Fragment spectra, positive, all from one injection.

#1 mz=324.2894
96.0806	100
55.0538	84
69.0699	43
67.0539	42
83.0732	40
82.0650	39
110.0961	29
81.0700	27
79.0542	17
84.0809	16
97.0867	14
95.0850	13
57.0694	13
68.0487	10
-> The ion is C20H38NO2+. tR 769 s.
Assigned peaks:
m/z 55.0538 C4H7+
m/z 57.0694 C4H9+
m/z 67.0539 C5H7+
m/z 68.0487 C4H6N+
m/z 69.0699 C5H9+
m/z 79.0542 C6H7+
m/z 81.0700 C6H9+
m/z 82.0650 C5H8N+
m/z 84.0809 C5H10N+
m/z 95.0850 C7H11+
m/z 96.0806 C6H10N+
m/z 110.0961 C7H12N+

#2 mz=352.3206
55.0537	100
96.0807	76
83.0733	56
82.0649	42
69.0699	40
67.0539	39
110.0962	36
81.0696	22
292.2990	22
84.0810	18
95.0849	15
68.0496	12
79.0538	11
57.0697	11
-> Ion C22H42NO2+, likely [M+H]+ of C22H41NO2; structure open. tR 870 s.
Assigned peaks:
m/z 55.0537 C4H7+
m/z 57.0697 C4H9+
m/z 67.0539 C5H7+
m/z 68.0496 C4H6N+
m/z 69.0699 C5H9+
m/z 79.0538 C6H7+
m/z 81.0696 C6H9+
m/z 82.0649 C5H8N+
m/z 84.0810 C5H10N+
m/z 95.0849 C7H11+
m/z 96.0807 C6H10N+
m/z 110.0962 C7H12N+
m/z 292.2990 C20H38N+ (loss of C2H4O2)

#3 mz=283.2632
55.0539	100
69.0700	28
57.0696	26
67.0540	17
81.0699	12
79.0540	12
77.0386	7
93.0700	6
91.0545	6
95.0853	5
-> The ion is C18H35O2+. Likely class: Fatty Acyls. tR 762 s.
Assigned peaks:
m/z 55.0539 C4H7+
m/z 57.0696 C4H9+
m/z 67.0540 C5H7+
m/z 69.0700 C5H9+
m/z 77.0386 C6H5+
m/z 79.0540 C6H7+
m/z 81.0699 C6H9+
m/z 91.0545 C7H7+
m/z 93.0700 C7H9+
m/z 95.0853 C7H11+

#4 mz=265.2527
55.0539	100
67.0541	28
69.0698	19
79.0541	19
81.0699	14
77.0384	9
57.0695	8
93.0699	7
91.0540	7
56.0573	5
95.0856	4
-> The ion is C18H33O+. tR 760 s.
Assigned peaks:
m/z 55.0539 C4H7+
m/z 57.0695 C4H9+
m/z 67.0541 C5H7+
m/z 69.0698 C5H9+
m/z 77.0384 C6H5+
m/z 79.0541 C6H7+
m/z 81.0699 C6H9+
m/z 91.0540 C7H7+
m/z 93.0699 C7H9+
m/z 95.0856 C7H11+

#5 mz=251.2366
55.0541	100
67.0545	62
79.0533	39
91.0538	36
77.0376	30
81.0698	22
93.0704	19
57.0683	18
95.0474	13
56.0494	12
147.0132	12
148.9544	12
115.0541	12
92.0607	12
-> The ion is C17H31O+. tR 941 s.
Assigned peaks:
m/z 55.0541 C4H7+
m/z 67.0545 C5H7+
m/z 77.0376 C6H5+
m/z 79.0533 C6H7+
m/z 81.0698 C6H9+
m/z 91.0538 C7H7+
m/z 93.0704 C7H9+
Structure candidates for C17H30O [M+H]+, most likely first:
3R,4S-epoxy-6Z,9Z-heptadecadiene, CCCCCCCC=CCC=CCC1OC1CC 0.12
none of these 0.88

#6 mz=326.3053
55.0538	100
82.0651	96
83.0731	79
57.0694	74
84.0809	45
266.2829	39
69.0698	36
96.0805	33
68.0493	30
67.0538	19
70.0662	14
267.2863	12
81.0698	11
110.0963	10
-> The ion is C20H40NO2+. tR 846 s.
Assigned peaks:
m/z 55.0538 C4H7+
m/z 57.0694 C4H9+
m/z 67.0538 C5H7+
m/z 68.0493 C4H6N+
m/z 69.0698 C5H9+
m/z 81.0698 C6H9+
m/z 82.0651 C5H8N+
m/z 84.0809 C5H10N+
m/z 96.0805 C6H10N+
m/z 110.0963 C7H12N+
m/z 266.2829 C18H36N+ (loss of C2H4O2)

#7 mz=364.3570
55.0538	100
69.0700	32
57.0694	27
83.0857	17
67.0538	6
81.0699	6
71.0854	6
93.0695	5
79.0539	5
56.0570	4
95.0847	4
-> The ion is C24H46NO+. tR 1076 s.
Assigned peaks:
m/z 55.0538 C4H7+
m/z 57.0694 C4H9+
m/z 67.0538 C5H7+
m/z 69.0700 C5H9+
m/z 71.0854 C5H11+
m/z 79.0539 C6H7+
m/z 81.0699 C6H9+
m/z 83.0857 C6H11+
m/z 93.0695 C7H9+
m/z 95.0847 C7H11+

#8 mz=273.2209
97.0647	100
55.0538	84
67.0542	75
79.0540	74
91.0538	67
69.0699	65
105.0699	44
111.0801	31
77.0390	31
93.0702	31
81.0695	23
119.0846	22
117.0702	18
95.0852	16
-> Ion C19H29O+, likely [M+H]+ of C19H28O; structure open. tR 913 s.
Assigned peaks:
m/z 55.0538 C4H7+
m/z 67.0542 C5H7+
m/z 69.0699 C5H9+
m/z 77.0390 C6H5+
m/z 79.0540 C6H7+
m/z 81.0695 C6H9+
m/z 91.0538 C7H7+
m/z 93.0702 C7H9+
m/z 95.0852 C7H11+
m/z 97.0647 C6H9O+
m/z 105.0699 C8H9+
m/z 111.0801 C7H11O+
m/z 117.0702 C9H9+
m/z 119.0846 C9H11+

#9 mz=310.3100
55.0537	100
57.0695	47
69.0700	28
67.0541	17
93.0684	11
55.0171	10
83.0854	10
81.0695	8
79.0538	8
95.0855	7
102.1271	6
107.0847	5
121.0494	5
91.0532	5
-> The ion is C20H40NO+. tR 983 s.
Assigned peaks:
m/z 55.0171 C3H3O+
m/z 55.0537 C4H7+
m/z 57.0695 C4H9+
m/z 67.0541 C5H7+
m/z 69.0700 C5H9+
m/z 79.0538 C6H7+
m/z 81.0695 C6H9+
m/z 83.0854 C6H11+
m/z 91.0532 C7H7+
m/z 95.0855 C7H11+
m/z 102.1271 C6H16N+
m/z 107.0847 C8H11+

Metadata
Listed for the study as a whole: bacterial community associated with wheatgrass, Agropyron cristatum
Mass spectrometer: Agilent iFunnel 6550 Q-ToF LC/MS System
Study design: Time-course study of the metabolic stability of control and wheatgrass-associated mixed microbial cultures.
Material: mixed microbial culture
Data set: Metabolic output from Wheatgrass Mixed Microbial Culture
